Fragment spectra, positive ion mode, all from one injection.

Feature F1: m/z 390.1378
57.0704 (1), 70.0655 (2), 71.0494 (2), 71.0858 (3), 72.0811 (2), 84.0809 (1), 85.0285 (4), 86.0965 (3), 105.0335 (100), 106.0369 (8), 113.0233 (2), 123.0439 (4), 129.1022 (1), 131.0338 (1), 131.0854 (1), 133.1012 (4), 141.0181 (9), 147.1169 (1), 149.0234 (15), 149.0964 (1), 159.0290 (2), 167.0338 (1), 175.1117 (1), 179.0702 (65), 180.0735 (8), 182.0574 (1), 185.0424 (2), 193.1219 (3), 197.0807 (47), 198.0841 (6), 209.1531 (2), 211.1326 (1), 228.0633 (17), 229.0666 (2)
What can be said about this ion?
Ion C16H24NO10+, likely [M+NH4]+ of C16H20O10; structure open. Confidence 0.95. Elutes at 126 s.
Candidates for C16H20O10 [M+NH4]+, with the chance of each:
  O=C(OCC(O)COC1OC(C(=O)O)C(O)C(O)C1O)c1ccccc1 (0.18)
  O=C(OCC(CO)OC1OC(C(=O)O)C(O)C(O)C1O)c1ccccc1 (in silico) (0.12)
  other (0.70)
Peak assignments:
  228.0633 C10H12O6+•
  197.0807 C10H13O4+ loss of C6H11NO6
  179.0702 C10H11O3+
  149.0234 C8H5O3+
  141.0181 C6H5O4+
  123.0439 C7H7O2+
  105.0335 C7H5O+
  85.0285 C4H5O2+

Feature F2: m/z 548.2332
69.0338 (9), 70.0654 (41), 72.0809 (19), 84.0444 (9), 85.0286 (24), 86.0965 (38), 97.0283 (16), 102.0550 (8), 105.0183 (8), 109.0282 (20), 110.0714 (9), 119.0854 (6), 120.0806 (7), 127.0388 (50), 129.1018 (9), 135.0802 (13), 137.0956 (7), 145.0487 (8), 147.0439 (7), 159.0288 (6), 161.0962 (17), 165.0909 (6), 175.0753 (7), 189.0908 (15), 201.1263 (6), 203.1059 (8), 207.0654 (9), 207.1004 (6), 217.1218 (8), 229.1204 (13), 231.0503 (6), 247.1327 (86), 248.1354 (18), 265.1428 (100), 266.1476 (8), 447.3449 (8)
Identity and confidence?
Composition C24H38NO13+; not identified further. Confidence 0.99. Elutes at 125 s.
Peak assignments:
  265.1428 C15H21O4+
  247.1327 C15H19O3+
  231.0503 C9H11O7+
  217.1218 C14H17O2+
  207.1004 C12H15O3+
  207.0654 C11H11O4+
  203.1059 C13H15O2+
  201.1263 C14H17O+
  189.0908 C12H13O2+
  175.0753 C11H11O2+
  165.0909 C10H13O2+
  161.0962 C11H13O+
  159.0288 C6H7O5+
  147.0439 C9H7O2+
  145.0487 C6H9O4+
  137.0956 C9H13O+
  135.0802 C9H11O+
  127.0388 C6H7O3+
  119.0854 C9H11+
  109.0282 C6H5O2+
  105.0183 C3H5O4+
  97.0283 C5H5O2+
  85.0286 C4H5O2+
  69.0338 C4H5O+

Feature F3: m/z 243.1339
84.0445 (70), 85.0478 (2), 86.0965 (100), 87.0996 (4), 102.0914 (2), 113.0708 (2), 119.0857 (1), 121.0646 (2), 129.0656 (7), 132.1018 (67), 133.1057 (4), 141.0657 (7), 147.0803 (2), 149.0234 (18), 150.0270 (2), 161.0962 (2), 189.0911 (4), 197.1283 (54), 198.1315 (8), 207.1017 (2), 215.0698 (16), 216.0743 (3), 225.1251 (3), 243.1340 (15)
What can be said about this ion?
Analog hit: Pyroglutamylvaline | CC(C)C(NC(=O)C1CCC(=O)N1)C(=O)O | [M+H]+ | delta +14.0157 | +CH2. That gives C11H18N2O4 ([M+H]+). Likely change: one more CH2 (methylated form or homolog). The link is tentative. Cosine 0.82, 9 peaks. Elutes at 118 s.
Peak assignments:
  243.1340 precursor
  197.1283 C10H17N2O2+ loss of CH2O2
  132.1018 C6H14NO2+ loss of C5H5NO2
  129.0656 C5H9N2O2+ loss of C6H10O2
  119.0857 C9H11+ loss of C2H8N2O4
  86.0965 C5H12N+ loss of C6H7NO4
  84.0445 C4H6NO+ loss of C7H13NO3

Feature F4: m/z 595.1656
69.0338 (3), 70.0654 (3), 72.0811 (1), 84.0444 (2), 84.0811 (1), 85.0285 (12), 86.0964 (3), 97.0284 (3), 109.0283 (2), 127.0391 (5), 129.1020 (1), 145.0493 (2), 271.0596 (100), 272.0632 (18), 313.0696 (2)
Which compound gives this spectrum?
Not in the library, but it fragments like RH-Mpap (COc1cc(O)c2c(=O)c(OC3OC(CO)C(O)C(O)C3OC3OC(CO)C(O)C(O)C3O)c(-c3ccc(O)c(O)c3)oc2c1) offset by -46.0055 = -CH2O2. Likely C27H30O15, observed as [M+H]+. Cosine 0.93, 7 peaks. Elutes at 117 s.
Peak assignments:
  271.0596 C15H11O5+
  145.0493 C6H9O4+
  127.0391 C6H7O3+
  109.0283 C6H5O2+
  97.0284 C5H5O2+
  85.0285 C4H5O2+
  69.0338 C4H5O+

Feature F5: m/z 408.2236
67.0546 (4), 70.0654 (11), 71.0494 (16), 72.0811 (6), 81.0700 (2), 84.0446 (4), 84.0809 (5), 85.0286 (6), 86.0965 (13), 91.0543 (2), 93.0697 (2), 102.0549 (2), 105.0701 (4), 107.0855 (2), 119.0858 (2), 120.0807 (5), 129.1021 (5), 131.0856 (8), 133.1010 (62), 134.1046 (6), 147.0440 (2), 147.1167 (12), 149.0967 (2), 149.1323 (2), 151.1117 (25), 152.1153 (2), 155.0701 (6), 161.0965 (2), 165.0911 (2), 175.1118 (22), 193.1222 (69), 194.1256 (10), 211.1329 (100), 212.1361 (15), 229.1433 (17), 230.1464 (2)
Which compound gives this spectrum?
Ion C18H34NO9+, likely [M+NH4]+ of C18H30O9; structure open. Confidence 0.97. Elutes at 124 s.
Candidates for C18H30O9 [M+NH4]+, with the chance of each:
  11-hydroxy-9,10-dihydrojasmonic acid 11-glucoside, CC(CCCC1C(=O)CCC1CC(=O)O)OC1OC(CO)C(O)C(O)C1O (0.15)
  other (0.85)
Peak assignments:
  229.1433 C12H21O4+ loss of C6H13NO5
  211.1329 C12H19O3+ loss of C6H15NO6
  193.1222 C12H17O2+
  175.1118 C12H15O+
  155.0701 C8H11O3+
  151.1117 C10H15O+
  147.1167 C11H15+
  133.1010 C10H13+
  131.0856 C10H11+
  85.0286 C4H5O2+
  71.0494 C4H7O+
  67.0546 C5H7+

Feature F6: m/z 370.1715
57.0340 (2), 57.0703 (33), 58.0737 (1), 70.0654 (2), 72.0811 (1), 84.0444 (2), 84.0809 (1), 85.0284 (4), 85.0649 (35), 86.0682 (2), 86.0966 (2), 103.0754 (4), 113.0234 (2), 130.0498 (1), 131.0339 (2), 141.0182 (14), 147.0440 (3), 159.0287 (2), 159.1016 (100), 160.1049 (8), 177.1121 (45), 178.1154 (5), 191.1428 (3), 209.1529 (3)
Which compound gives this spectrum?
Ion C14H28NO10+, likely [M+NH4]+ of C14H24O10; structure open. Confidence 0.99. Elutes at 116 s.
Peak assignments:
  177.1121 C8H17O4+ loss of C6H11NO6
  159.1016 C8H15O3+
  141.0182 C6H5O4+
  85.0649 C5H9O+
  57.0703 C4H9+

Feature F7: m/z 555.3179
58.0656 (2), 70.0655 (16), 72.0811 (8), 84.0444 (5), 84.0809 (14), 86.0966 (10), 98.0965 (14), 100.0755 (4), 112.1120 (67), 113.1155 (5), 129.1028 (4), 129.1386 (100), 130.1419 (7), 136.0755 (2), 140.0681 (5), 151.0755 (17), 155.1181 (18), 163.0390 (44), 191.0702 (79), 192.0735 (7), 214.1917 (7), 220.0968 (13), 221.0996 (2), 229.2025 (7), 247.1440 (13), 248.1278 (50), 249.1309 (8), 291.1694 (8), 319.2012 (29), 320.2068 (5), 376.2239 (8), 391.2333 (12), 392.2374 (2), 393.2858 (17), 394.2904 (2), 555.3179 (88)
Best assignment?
Ion C30H43N4O6+, likely [M+H]+ of C30H42N4O6; structure open. Confidence 0.95. Elutes at 120 s.
Peak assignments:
  555.3179 precursor
  393.2858 C21H37N4O3+ loss of C9H6O3
  391.2333 C20H31N4O4+ loss of C10H12O2
  376.2239 C20H30N3O4+ loss of C10H13NO2
  319.2012 C18H27N2O3+
  291.1694 C16H23N2O3+
  248.1278 C14H18NO3+
  247.1440 C14H19N2O2+
  229.2025 C11H25N4O+
  220.0968 C12H14NO3+
  214.1917 C11H24N3O+
  191.0702 C11H11O3+
  163.0390 C9H7O3+
  155.1181 C8H15N2O+
  151.0755 C9H11O2+
  129.1386 C7H17N2+
  112.1120 C7H14N+
  100.0755 C5H10NO+
  98.0965 C6H12N+
  86.0966 C5H12N+
  84.0809 C5H10N+
  84.0444 C4H6NO+
  72.0811 C4H10N+
  70.0655 C4H8N+

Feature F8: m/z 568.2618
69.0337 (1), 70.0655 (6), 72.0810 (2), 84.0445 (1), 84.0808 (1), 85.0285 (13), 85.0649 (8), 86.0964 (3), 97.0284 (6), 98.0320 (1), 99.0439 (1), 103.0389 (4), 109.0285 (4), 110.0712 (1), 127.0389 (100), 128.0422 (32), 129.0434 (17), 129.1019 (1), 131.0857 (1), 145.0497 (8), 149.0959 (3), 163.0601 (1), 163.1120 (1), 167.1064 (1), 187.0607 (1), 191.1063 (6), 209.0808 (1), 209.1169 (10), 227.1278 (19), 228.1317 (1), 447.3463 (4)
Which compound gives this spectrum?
Ion C24H42NO14+, likely [M+NH4]+ of C24H38O14; structure open. Likely class: Fatty Acyls. Confidence 0.99. Elutes at 111 s.
Peak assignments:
  227.1278 C12H19O4+
  209.1169 C12H17O3+
  191.1063 C12H15O2+
  145.0497 C6H9O4+
  127.0389 C6H7O3+
  109.0285 C6H5O2+
  103.0389 C4H7O3+
  97.0284 C5H5O2+
  85.0649 C5H9O+
  85.0285 C4H5O2+

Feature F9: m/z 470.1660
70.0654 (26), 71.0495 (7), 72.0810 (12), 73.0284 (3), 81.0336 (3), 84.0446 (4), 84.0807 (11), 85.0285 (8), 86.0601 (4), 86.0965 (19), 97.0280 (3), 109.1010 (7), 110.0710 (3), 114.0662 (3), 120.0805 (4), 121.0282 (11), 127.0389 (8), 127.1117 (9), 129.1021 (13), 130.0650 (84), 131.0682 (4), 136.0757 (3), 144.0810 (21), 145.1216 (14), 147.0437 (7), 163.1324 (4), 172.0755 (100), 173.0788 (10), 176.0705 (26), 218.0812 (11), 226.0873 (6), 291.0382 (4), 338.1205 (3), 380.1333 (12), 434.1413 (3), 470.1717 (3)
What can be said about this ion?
Ion C21H28NO11+, likely [M+H]+ of C21H27NO11; structure open. Confidence 0.98. Elutes at 116 s.
Peak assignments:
  380.1333 C18H22NO8+ loss of C3H6O3
  226.0873 C14H12NO2+
  218.0812 C12H12NO3+
  176.0705 C10H10NO2+
  172.0755 C11H10NO+
  163.1324 C8H19O3+
  147.0437 C9H7O2+
  145.1216 C8H17O2+
  144.0810 C10H10N+
  130.0650 C9H8N+
  127.1117 C8H15O+
  127.0389 C6H7O3+
  121.0282 C7H5O2+
  109.1010 C8H13+
  86.0965 C5H12N+
  85.0285 C4H5O2+
  84.0807 C5H10N+
  84.0446 C4H6NO+
  72.0810 C4H10N+
  71.0495 C4H7O+
  70.0654 C4H8N+

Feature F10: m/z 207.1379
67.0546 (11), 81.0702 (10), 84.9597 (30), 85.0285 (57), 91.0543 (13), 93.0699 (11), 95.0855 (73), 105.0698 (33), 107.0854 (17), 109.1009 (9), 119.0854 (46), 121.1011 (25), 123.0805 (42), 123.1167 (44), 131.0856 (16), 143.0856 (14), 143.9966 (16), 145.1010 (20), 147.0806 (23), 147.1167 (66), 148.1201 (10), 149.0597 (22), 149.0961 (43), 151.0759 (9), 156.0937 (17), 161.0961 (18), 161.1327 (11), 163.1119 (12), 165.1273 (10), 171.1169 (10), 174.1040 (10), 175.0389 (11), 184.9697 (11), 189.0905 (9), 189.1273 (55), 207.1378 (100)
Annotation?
Composition C13H19O2+; not identified further. Confidence 1.00. Elutes at 120 s.
Peak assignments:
  207.1378 precursor
  189.1273 C13H17O+ loss of H2O
  174.1040 C12H14O+•
  171.1169 C13H15+ loss of 2 H2O
  165.1273 C11H17O+ loss of C2H2O
  163.1119 C11H15O+ loss of C2H4O
  161.1327 C12H17+ loss of CH2O2
  161.0961 C11H13O+ loss of C2H6O
  156.0937 C12H12+•
  151.0759 C9H11O2+ loss of C4H8
  149.0961 C10H13O+ loss of C3H6O
  149.0597 C9H9O2+ loss of C4H10
  147.1167 C11H15+ loss of C2H4O2
  147.0806 C10H11O+ loss of C3H8O
  145.1010 C11H13+ loss of C2H6O2
  143.0856 C11H11+ loss of C2H8O2
  131.0856 C10H11+ loss of C3H8O2
  123.1167 C9H15+ loss of C4H4O2
  123.0805 C8H11O+ loss of C5H8O
  121.1011 C9H13+ loss of C4H6O2
  119.0854 C9H11+ loss of C4H8O2
  109.1009 C8H13+ loss of C5H6O2
  107.0854 C8H11+ loss of C5H8O2
  105.0698 C8H9+ loss of C5H10O2
  95.0855 C7H11+ loss of C6H8O2
  93.0699 C7H9+ loss of C6H10O2
  91.0543 C7H7+ loss of C6H12O2
  85.0285 C4H5O2+ loss of C9H14
  81.0702 C6H9+ loss of C7H10O2
  67.0546 C5H7+ loss of C8H12O2

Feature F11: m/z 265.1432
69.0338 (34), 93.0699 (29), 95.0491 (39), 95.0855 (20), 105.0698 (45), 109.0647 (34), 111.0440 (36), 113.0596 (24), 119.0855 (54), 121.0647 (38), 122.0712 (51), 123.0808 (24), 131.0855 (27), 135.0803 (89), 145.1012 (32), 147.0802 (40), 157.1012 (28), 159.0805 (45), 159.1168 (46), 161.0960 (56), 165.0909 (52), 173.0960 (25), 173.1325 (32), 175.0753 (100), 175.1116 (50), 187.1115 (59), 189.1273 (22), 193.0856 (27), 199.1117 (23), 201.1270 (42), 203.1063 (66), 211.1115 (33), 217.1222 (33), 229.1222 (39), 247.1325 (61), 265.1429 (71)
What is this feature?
Composition C15H21O4+; not identified further. Confidence 1.00. Elutes at 121 s.
Peak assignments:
  265.1429 precursor
  247.1325 C15H19O3+ loss of H2O
  229.1222 C15H17O2+ loss of 2 H2O
  217.1222 C14H17O2+ loss of CH4O2
  211.1115 C15H15O+ loss of 3 H2O
  203.1063 C13H15O2+ loss of C2H6O2
  201.1270 C14H17O+ loss of CH2O2 + H2O
  199.1117 C14H15O+ loss of CH6O3
  193.0856 C11H13O3+ loss of C4H8O
  189.1273 C13H17O+ loss of C2H4O3
  187.1115 C13H15O+ loss of C2H6O3
  175.1116 C12H15O+ loss of C3H6O3
  175.0753 C11H11O2+ loss of C4H10O2
  173.1325 C13H17+ loss of C2H4O4
  173.0960 C12H13O+ loss of C3H8O3
  165.0909 C10H13O2+ loss of C5H8O2
  161.0960 C11H13O+ loss of C4H8O3
  159.1168 C12H15+ loss of C3H6O4
  159.0805 C11H11O+ loss of C4H10O3
  157.1012 C12H13+ loss of C3H8O4
  147.0802 C10H11O+ loss of C5H10O3
  145.1012 C11H13+ loss of C4H8O4
  135.0803 C9H11O+ loss of C6H10O3
  131.0855 C10H11+ loss of C5H10O4
  123.0808 C8H11O+ loss of C7H10O3
  121.0647 C8H9O+ loss of C7H12O3
  119.0855 C9H11+ loss of C6H10O4
  113.0596 C6H9O2+ loss of C9H12O2
  111.0440 C6H7O2+ loss of C9H14O2
  109.0647 C7H9O+ loss of C8H12O3
  105.0698 C8H9+ loss of C7H12O4
  95.0855 C7H11+ loss of C8H10O4
  95.0491 C6H7O+ loss of C9H14O3
  93.0699 C7H9+ loss of C8H12O4
  69.0338 C4H5O+ loss of C11H16O3

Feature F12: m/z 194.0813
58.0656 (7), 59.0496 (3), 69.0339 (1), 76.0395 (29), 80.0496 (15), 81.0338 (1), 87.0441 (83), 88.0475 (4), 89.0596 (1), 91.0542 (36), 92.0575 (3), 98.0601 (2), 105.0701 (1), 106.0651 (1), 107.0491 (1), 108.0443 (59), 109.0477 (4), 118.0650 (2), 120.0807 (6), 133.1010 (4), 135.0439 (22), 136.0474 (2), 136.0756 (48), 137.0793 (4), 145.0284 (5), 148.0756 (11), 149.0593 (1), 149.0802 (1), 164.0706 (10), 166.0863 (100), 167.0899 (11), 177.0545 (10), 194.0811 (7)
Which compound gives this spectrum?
Composition C10H12NO3+; not identified further. Confidence 0.99. Elutes at 110 s.
Candidates, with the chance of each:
  4-[2-formyl-5-(hydroxymethyl)pyrrol-1-yl]butanoic acid, O=Cc1ccc(CO)n1CCCC(=O)O as [M+H-H2O]+ (0.49)
  CCC1C(=O)OCc2ccc(C=O)n21 as [M+H]+ (0.09)
  other (0.42)
Peak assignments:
  194.0811 precursor
  177.0545 C10H9O3+ loss of NH3
  166.0863 C9H12NO2+ loss of CO
  164.0706 C9H10NO2+ loss of CH2O
  148.0756 C9H10NO+ loss of CH2O2
  145.0284 C9H5O2+ loss of CH7NO
  136.0756 C8H10NO+ loss of C2H2O2
  135.0439 C8H7O2+ loss of C2H5NO
  120.0807 C8H10N+ loss of C2H2O3
  108.0443 C6H6NO+ loss of C4H6O2
  91.0542 C7H7+ loss of C3H5NO3
  87.0441 C4H7O2+ loss of C6H5NO
  80.0496 C5H6N+ loss of C5H6O3
  76.0395 C2H6NO2+ loss of C8H6O
  58.0656 C3H8N+ loss of C7H4O3

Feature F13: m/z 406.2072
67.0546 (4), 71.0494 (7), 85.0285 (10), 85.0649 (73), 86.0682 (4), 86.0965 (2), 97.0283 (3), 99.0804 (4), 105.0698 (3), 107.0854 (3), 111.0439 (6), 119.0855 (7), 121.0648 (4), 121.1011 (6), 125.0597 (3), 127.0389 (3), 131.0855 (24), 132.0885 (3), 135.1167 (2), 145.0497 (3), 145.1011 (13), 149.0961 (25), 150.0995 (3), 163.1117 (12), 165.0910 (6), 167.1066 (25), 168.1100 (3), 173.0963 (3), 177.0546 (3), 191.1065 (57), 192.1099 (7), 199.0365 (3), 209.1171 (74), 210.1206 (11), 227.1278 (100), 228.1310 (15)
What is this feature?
[M+NH4]+ of 12:4+3O fatty acyl hexoside (C18H28O9); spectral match. O=C(O)CC1CCC(=O)C1CC=CCCOC1OC(CO)C(O)C(O)C1O Stereochemistry is not determined. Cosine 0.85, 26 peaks. Elutes at 119 s.
Peak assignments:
  227.1278 C12H19O4+ loss of C6H13NO5
  209.1171 C12H17O3+ loss of C6H15NO6
  191.1065 C12H15O2+
  173.0963 C12H13O+
  167.1066 C10H15O2+
  165.0910 C10H13O2+
  163.1117 C11H15O+
  149.0961 C10H13O+
  145.1011 C11H13+
  145.0497 C6H9O4+
  135.1167 C10H15+
  131.0855 C10H11+
  125.0597 C7H9O2+
  121.1011 C9H13+
  121.0648 C8H9O+
  119.0855 C9H11+
  111.0439 C6H7O2+
  107.0854 C8H11+
  105.0698 C8H9+
  99.0804 C6H11O+
  97.0283 C5H5O2+
  85.0649 C5H9O+
  85.0285 C4H5O2+
  71.0494 C4H7O+
  67.0546 C5H7+

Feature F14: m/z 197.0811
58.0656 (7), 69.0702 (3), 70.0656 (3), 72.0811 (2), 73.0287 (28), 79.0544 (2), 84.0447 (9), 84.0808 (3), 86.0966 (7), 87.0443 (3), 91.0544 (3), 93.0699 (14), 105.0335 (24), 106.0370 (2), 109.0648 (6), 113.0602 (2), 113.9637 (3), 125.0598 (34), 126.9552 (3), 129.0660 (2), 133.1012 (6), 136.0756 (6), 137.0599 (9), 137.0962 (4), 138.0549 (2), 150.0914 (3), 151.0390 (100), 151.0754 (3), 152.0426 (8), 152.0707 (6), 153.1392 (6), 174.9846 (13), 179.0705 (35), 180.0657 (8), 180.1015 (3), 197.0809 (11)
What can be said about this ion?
Ion C10H13O4+, likely [M+H]+ of C10H12O4; structure open. Confidence 0.91. Elutes at 108 s.
Candidates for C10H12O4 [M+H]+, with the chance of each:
  beta-Hydroxypropiovanillone, COc1cc(C(=O)CCO)ccc1O (0.11)
  other (0.89)
Peak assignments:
  197.0809 precursor
  179.0705 C10H11O3+ loss of H2O
  151.0390 C8H7O3+ loss of C2H6O
  137.0599 C8H9O2+ loss of C2H4O2
  125.0598 C7H9O2+ loss of C3H4O2
  109.0648 C7H9O+ loss of C3H4O3
  105.0335 C7H5O+ loss of C3H8O3
  93.0699 C7H9+ loss of C3H4O4
  73.0287 C3H5O2+ loss of C7H8O2

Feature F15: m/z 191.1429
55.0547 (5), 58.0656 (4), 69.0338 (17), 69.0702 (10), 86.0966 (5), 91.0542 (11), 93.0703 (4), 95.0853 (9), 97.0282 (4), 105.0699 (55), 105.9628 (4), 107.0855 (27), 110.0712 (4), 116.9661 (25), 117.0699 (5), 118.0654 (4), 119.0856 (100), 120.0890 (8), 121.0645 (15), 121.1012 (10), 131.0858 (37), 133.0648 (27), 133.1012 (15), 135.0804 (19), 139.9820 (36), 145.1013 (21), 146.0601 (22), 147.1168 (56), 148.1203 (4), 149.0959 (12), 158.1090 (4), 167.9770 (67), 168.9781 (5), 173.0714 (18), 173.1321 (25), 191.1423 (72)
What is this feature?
Composition C13H19O+; not identified further. Confidence 1.00. Elutes at 114 s.
Candidates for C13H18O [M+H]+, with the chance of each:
  4-[(E)-but-2-enylidene]-3,5,5-trimethylcyclohex-2-en-1-one, CC=CC=C1C(C)=CC(=O)CC1(C)C (0.08)
  4,4,9-trimethyl-8-methylidenebicyclo[3.3.1]non-6-en-2-one, C=C1C=CC2C(C)C1C(=O)CC2(C)C (0.04)
  other (0.88)
Peak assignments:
  191.1423 precursor
  173.1321 C13H17+ loss of H2O
  149.0959 C10H13O+ loss of C3H6
  147.1168 C11H15+ loss of C2H4O
  145.1013 C11H13+ loss of C2H6O
  135.0804 C9H11O+ loss of C4H8
  133.1012 C10H13+ loss of C3H6O
  133.0648 C9H9O+ loss of C4H10
  131.0858 C10H11+ loss of C3H8O
  121.1012 C9H13+ loss of C4H6O
  121.0645 C8H9O+ loss of C5H10
  119.0856 C9H11+ loss of C4H8O
  117.0699 C9H9+ loss of C4H10O
  107.0855 C8H11+ loss of C5H8O
  105.0699 C8H9+ loss of C5H10O
  95.0853 C7H11+ loss of C6H8O
  91.0542 C7H7+ loss of C6H12O
  69.0702 C5H9+ loss of C8H10O
  69.0338 C4H5O+ loss of C9H14
  55.0547 C4H7+ loss of C9H12O

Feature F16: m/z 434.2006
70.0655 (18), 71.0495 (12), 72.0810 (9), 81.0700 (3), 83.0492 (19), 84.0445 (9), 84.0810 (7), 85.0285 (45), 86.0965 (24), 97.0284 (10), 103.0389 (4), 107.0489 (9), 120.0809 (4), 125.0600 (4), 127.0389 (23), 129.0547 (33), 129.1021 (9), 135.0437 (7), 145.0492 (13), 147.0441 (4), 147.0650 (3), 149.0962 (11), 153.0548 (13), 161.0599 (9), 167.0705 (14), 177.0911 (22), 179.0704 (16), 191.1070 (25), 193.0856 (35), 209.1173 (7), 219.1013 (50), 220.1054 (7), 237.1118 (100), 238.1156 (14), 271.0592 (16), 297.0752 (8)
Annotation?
Composition C19H32NO10+; not identified further. Confidence 0.96. Elutes at 122 s.
Peak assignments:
  237.1118 C13H17O4+ loss of C6H15NO6
  219.1013 C13H15O3+
  209.1173 C12H17O3+
  193.0856 C11H13O3+
  191.1070 C12H15O2+
  179.0704 C10H11O3+
  177.0911 C11H13O2+
  167.0705 C9H11O3+
  161.0599 C10H9O2+
  153.0548 C8H9O3+
  149.0962 C10H13O+
  145.0492 C6H9O4+
  135.0437 C8H7O2+
  129.0547 C6H9O3+
  127.0389 C6H7O3+
  107.0489 C7H7O+
  97.0284 C5H5O2+
  85.0285 C4H5O2+
  83.0492 C5H7O+
  71.0495 C4H7O+

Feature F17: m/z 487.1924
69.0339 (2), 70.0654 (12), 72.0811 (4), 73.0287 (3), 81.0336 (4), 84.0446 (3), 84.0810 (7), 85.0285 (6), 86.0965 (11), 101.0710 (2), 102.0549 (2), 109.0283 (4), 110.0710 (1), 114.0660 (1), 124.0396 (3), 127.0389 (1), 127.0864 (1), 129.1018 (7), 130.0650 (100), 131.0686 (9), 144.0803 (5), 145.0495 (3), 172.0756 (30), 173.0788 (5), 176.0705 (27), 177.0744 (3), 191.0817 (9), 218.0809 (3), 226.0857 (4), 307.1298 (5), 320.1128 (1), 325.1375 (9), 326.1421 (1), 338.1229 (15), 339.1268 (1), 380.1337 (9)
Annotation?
Ion C21H31N2O11+, likely [M+NH4]+ of C21H27NO11; structure open. Confidence 0.98. Elutes at 116 s.
Peak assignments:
  380.1337 C18H22NO8+ loss of C3H9NO3
  338.1229 C16H20NO7+ loss of C5H11NO4
  307.1298 C15H19N2O5+ loss of C6H12O6
  191.0817 C10H11N2O2+
  176.0705 C10H10NO2+
  172.0756 C11H10NO+
  144.0803 C10H10N+
  130.0650 C9H8N+
  129.1018 C6H13N2O+
  86.0965 C5H12N+
  85.0285 C4H5O2+
  84.0810 C5H10N+
  81.0336 C5H5O+
  70.0654 C4H8N+

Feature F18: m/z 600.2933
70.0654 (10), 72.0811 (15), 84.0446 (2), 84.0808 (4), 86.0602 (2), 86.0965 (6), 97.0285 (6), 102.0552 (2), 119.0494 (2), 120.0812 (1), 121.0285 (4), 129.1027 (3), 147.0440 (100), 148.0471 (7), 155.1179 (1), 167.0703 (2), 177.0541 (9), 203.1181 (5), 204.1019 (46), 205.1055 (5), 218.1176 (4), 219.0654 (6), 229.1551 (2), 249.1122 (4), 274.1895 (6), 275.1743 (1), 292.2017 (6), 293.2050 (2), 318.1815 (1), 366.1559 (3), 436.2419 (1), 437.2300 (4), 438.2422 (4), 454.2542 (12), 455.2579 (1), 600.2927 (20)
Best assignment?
Ion C31H42N3O9+, likely [M+H]+ of C31H41N3O9; structure open. Likely class: Organooxygen compounds. Confidence 0.96. Elutes at 124 s.
Peak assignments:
  600.2927 precursor
  454.2542 C22H36N3O7+ loss of C9H6O2
  292.2017 C16H26N3O2+
  219.0654 C12H11O4+
  218.1176 C13H16NO2+
  204.1019 C12H14NO2+
  203.1181 C12H15N2O+
  177.0541 C10H9O3+
  147.0440 C9H7O2+
  121.0285 C7H5O2+
  97.0285 C5H5O2+
  86.0965 C5H12N+
  84.0808 C5H10N+
  72.0811 C4H10N+
  70.0654 C4H8N+

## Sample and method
Species: Mus musculus
Acquired on: Q Exactive
Preparation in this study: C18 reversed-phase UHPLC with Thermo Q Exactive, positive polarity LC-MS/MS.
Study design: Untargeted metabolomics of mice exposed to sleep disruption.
Sample: treatment: sleep disruption (group not specified); strain: C57BL/6N; method: C18 reversed-phase UHPLC, positive mode, Q Exactive
Dataset: ONR MouseStudy
